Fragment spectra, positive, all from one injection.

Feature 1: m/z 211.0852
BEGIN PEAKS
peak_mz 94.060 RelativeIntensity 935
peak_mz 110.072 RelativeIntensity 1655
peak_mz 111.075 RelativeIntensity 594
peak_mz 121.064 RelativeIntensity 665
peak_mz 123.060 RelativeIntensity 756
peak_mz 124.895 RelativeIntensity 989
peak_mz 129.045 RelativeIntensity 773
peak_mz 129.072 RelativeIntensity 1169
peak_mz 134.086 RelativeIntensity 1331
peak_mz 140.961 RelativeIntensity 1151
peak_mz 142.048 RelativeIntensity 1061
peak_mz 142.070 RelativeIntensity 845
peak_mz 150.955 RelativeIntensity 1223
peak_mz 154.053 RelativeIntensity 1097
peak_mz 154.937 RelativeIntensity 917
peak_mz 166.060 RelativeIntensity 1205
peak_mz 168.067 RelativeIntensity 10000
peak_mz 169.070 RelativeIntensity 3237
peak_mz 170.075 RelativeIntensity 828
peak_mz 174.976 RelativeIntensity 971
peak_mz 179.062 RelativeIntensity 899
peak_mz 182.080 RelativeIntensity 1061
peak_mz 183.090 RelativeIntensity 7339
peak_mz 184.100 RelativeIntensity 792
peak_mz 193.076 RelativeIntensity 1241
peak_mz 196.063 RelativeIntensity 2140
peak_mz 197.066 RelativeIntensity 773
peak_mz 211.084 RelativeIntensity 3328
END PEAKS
C13H11N2O+; most likely C13H10N2O as [M+H]+. No structure assigned. (p = 0.93). Eluted at 61 s.
Peak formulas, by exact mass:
- 211.084 C13H11N2O+ precursor
- 196.063 C12H8N2O+•
- 193.076 C13H9N2+ (loss of H2O)
- 183.090 C12H11N2+ (loss of CO)
- 168.067 C11H8N2+•
- 154.053 C10H6N2+•
- 129.045 C8H5N2+ (loss of C5H6O)
Candidates, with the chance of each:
- Pyocyanin, C[n+]1c2ccccc2nc2c([O-])cccc21 as [M+H]+ 25%
- C[n+]1c2ccccc2nc2cc(O)ccc21 as [M]+ 10%
- not listed 65%

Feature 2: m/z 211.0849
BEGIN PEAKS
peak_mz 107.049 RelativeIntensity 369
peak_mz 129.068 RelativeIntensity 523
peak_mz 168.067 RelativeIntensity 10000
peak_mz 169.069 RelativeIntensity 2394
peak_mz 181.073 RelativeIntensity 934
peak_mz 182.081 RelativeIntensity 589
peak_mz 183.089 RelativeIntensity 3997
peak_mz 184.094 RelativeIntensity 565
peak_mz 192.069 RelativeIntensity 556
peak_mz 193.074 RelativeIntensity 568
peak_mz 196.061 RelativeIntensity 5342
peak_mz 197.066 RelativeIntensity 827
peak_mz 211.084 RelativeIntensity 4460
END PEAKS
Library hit: Pyocyanin; C13H10N2O; [M+H]+; c1ccc2c(c1)nc1c(=O)cccc-1n2C. Belongs to Organoheterocyclic compounds > Diazanaphthalenes. Eluted at 146 s.
Peak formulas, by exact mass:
- 211.084 C13H11N2O+ precursor
- 196.061 C12H8N2O+•
- 193.074 C13H9N2+ (loss of H2O)
- 168.067 C11H8N2+•

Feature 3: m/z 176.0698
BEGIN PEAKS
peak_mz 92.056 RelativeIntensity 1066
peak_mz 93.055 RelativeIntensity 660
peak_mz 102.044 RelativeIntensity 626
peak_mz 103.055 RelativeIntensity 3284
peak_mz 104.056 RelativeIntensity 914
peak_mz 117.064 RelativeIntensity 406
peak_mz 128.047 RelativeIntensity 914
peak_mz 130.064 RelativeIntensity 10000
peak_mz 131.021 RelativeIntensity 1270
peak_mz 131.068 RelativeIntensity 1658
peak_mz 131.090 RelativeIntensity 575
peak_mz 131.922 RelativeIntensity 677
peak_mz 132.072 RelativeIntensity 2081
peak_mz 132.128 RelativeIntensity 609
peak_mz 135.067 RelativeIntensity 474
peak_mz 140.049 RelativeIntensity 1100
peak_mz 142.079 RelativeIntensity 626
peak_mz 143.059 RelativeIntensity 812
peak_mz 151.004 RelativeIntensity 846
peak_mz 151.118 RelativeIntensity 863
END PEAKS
C10H10NO2+; most likely C10H9NO2 as [M+H]+. No structure assigned. (p = 0.96). Eluted at 222 s.
Peak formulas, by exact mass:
- 140.049 C10H6N+ (loss of 2 H2O)
- 130.064 C9H8N+ (loss of CH2O2)
- 103.055 C8H7+ (loss of C2H3NO2)

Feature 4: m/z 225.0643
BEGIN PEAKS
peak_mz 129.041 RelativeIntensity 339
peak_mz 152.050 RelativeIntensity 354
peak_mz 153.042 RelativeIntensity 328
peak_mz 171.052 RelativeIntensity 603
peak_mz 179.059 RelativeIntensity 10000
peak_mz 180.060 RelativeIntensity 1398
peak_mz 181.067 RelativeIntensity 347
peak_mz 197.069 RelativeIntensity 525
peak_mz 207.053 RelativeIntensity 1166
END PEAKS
Neutral formula C13H8N2O2 ([M+H]+); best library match phenazine-1-carboxylic acid, SMILES O=C(O)c1cccc2nc3ccccc3nc12. (Diazanaphthalenes). Eluted at 295 s.
Peak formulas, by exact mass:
- 207.053 C13H7N2O+ (loss of H2O)
- 197.069 C12H9N2O+ (loss of CO)
- 179.059 C12H7N2+ (loss of CH2O2)
- 152.050 C11H6N+ (loss of C2H3NO2)

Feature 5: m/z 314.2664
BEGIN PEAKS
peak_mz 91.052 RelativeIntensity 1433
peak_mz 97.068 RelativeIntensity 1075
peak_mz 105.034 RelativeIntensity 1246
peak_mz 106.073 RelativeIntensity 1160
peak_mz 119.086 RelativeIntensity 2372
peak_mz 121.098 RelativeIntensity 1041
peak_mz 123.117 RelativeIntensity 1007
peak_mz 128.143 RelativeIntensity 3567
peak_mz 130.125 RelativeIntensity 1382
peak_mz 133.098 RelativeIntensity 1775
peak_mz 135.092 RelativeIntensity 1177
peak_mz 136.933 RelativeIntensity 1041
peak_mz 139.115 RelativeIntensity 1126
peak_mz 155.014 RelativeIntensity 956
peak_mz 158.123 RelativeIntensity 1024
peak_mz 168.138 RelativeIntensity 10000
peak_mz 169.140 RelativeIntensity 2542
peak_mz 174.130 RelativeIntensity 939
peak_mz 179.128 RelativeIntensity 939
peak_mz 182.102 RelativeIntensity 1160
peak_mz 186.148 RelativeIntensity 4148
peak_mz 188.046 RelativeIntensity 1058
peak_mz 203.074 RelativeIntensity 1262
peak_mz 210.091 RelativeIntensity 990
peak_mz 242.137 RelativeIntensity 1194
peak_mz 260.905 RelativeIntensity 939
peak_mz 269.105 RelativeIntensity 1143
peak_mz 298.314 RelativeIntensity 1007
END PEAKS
Ion formula C18H36NO3+; adduct and structure open. (p = 0.97). Eluted at 317 s.
Peak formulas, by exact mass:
- 186.148 C10H20NO2+
- 168.138 C10H18NO+
- 128.143 C8H18N+
- 123.117 C9H15+
- 119.086 C9H11+
- 105.034 C7H5O+

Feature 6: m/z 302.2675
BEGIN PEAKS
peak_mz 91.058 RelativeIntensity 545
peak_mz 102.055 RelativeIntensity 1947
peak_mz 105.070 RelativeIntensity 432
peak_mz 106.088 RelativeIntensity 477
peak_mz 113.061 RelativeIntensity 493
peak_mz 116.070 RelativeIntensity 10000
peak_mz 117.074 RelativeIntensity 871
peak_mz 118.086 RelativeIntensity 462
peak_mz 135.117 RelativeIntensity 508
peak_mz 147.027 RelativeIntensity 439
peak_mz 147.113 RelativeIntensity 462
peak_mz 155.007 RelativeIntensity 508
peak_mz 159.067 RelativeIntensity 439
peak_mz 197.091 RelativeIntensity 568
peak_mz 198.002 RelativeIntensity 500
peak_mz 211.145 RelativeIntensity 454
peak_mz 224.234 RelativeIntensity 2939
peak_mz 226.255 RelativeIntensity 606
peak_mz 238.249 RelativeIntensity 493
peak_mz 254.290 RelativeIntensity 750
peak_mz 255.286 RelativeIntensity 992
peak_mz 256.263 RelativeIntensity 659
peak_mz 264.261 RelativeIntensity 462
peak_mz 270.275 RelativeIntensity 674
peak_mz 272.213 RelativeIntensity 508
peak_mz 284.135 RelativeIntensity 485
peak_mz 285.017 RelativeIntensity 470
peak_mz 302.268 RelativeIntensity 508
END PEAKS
Ion formula C17H36NO3+; adduct and structure open. (p = 0.92). Eluted at 367 s.
Peak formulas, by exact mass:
- 302.268 C17H36NO3+ precursor
- 256.263 C16H34NO+ (loss of CH2O2)
- 135.117 C10H15+
- 118.086 C5H12NO2+
- 116.070 C5H10NO2+
- 105.070 C8H9+
- 102.055 C4H8NO2+

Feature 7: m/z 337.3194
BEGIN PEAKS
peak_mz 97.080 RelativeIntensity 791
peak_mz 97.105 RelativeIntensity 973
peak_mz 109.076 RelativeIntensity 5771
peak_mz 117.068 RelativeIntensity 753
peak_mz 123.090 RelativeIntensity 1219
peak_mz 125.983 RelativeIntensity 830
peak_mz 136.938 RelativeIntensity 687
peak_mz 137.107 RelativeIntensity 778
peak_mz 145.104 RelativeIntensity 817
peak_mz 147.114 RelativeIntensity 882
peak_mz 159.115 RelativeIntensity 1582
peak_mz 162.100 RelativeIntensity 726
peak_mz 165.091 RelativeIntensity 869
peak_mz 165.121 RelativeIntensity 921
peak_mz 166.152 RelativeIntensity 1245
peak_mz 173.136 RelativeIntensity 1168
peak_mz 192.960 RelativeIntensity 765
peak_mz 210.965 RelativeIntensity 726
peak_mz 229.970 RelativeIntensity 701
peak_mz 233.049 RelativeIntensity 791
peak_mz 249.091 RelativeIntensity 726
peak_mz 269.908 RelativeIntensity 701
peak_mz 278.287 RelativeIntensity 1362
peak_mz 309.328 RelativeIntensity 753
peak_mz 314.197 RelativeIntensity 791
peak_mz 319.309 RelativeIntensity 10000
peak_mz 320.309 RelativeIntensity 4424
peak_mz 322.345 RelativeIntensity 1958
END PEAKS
Ion formula C21H41N2O+; adduct and structure open. (p = 0.92). Eluted at 418 s.
Peak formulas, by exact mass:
- 319.309 C21H39N2+ (loss of H2O)
- 137.107 C8H13N2+
- 123.090 C7H11N2+
- 109.076 C6H9N2+

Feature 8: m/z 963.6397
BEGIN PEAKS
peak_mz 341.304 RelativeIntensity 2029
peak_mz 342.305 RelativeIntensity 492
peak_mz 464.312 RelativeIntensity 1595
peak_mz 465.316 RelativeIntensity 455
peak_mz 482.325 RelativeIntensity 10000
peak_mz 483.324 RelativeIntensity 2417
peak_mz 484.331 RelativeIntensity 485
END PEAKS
Ion formula C46H97N2O14P2+; adduct and structure open. Class: Glycerophospholipids. (p = 0.95). Eluted at 431 s.
Peak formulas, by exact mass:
- 341.304 C21H41O3+

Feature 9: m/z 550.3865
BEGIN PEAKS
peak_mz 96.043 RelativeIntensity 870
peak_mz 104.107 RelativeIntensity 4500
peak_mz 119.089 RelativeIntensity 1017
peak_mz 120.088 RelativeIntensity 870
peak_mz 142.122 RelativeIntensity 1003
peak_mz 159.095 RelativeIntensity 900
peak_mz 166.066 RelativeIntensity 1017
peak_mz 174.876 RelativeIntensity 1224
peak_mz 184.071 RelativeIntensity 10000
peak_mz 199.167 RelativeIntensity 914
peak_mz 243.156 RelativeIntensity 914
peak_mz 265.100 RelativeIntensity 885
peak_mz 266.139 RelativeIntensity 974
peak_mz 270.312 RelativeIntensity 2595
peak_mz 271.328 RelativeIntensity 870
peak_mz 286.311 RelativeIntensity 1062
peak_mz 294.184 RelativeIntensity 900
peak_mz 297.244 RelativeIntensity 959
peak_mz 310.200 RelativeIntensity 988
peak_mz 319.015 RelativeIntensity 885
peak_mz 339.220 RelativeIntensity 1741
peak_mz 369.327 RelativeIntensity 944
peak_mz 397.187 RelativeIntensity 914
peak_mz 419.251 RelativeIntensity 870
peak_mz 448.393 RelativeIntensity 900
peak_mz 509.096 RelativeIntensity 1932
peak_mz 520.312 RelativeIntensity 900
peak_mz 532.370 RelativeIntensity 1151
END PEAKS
LPC 20:1, C28H56NO7P, [M+H]+; lysophosphatidylcholine by its class-specific fragments. Double-bond position and branching are not determined. Eluted at 446 s.
Peak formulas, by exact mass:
- 448.393 C25H55NO3P+
- 419.251 C21H40O6P+
- 294.184 C20H24NO+
- 286.311 C18H40NO+
- 266.139 C14H20NO4+
- 199.167 C12H23O2+
- 142.122 C8H16NO+
- 104.107 C5H14NO+

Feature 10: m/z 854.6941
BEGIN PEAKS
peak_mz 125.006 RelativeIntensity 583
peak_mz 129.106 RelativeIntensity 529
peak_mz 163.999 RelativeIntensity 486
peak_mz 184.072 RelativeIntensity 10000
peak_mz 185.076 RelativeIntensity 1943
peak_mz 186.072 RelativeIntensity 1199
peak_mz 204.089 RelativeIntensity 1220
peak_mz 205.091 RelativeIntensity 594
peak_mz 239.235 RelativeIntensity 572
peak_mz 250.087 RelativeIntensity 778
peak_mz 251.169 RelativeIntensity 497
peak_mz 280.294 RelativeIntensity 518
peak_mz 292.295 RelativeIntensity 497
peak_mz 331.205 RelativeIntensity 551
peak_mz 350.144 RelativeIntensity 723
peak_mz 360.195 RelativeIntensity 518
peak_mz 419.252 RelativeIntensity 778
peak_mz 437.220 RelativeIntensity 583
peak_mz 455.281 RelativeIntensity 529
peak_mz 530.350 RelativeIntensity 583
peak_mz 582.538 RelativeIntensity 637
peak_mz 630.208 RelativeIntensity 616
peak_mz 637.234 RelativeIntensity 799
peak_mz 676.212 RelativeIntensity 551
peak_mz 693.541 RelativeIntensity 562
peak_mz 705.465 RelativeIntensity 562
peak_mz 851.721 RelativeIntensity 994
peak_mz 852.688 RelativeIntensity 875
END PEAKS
ether phosphatidylcholine; PC O-42:3; C50H96NO7P; [M+H]+. Eluted at 448 s.
Peak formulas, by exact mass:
- 419.252 C21H40O6P+
- 331.205 C24H27O+
- 239.235 C16H31O+
- 184.072 C5H15NO4P+

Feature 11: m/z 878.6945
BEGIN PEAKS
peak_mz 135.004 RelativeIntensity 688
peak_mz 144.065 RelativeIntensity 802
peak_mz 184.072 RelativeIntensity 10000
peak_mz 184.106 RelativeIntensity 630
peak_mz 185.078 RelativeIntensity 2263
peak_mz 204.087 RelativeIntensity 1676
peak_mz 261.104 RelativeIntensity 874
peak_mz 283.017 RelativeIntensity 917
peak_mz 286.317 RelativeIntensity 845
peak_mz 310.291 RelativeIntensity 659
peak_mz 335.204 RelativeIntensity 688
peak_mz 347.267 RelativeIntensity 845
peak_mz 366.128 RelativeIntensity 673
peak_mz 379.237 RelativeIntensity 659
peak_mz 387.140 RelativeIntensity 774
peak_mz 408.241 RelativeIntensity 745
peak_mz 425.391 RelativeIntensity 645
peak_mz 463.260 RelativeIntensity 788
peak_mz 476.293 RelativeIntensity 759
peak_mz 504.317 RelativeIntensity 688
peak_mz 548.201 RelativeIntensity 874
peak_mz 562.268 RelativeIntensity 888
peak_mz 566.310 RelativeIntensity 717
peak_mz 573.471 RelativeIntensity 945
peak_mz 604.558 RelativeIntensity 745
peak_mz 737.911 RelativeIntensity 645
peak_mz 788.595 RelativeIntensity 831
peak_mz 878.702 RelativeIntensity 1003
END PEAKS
Lipid: PC O-44:5 (C52H96NO7P, [M+H]+). Eluted at 461 s.
Peak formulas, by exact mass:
- 878.702 C52H97NO7P+ precursor
- 379.237 C22H36O3P+
- 184.072 C5H15NO4P+
- 144.065 C6H10NO3+

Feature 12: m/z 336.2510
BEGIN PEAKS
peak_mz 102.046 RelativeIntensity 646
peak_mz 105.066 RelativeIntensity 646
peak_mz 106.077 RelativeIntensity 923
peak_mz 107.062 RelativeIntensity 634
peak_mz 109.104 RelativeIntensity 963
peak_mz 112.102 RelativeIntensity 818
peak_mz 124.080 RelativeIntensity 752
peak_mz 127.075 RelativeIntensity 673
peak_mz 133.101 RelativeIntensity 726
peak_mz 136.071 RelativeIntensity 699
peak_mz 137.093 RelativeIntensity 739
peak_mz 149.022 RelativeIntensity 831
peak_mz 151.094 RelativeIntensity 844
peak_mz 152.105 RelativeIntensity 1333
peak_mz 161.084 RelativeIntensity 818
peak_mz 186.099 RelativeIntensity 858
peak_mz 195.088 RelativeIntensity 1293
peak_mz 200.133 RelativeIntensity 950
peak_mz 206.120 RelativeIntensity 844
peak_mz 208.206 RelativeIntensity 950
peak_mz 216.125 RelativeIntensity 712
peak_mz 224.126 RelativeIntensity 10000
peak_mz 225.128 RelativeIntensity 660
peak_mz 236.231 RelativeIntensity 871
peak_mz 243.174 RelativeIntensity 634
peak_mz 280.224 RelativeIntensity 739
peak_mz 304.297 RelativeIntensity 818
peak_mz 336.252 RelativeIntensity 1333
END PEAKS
Ion formula C20H34NO3+; adduct and structure open. (p = 0.97). Eluted at 466 s.
Peak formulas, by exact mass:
- 336.252 C20H34NO3+ precursor
- 280.224 C17H30NO2+ (loss of C3H4O)
- 243.174 C17H23O+ (loss of C3H11NO2)
- 224.126 C12H18NO3+
- 208.206 C14H26N+
- 195.088 C10H13NO3+•
- 149.022 C8H5O3+
- 133.101 C10H13+
- 127.075 C7H11O2+

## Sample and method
Source: Homo sapiens
MS platform: maXis
Sample: material: cystic fibrosis sputum; treatment: culture in medium at set pH; dose: pH 7.5; clinical group: cystic fibrosis
Title: WinCF pH Experiment Dec 2015
MassIVE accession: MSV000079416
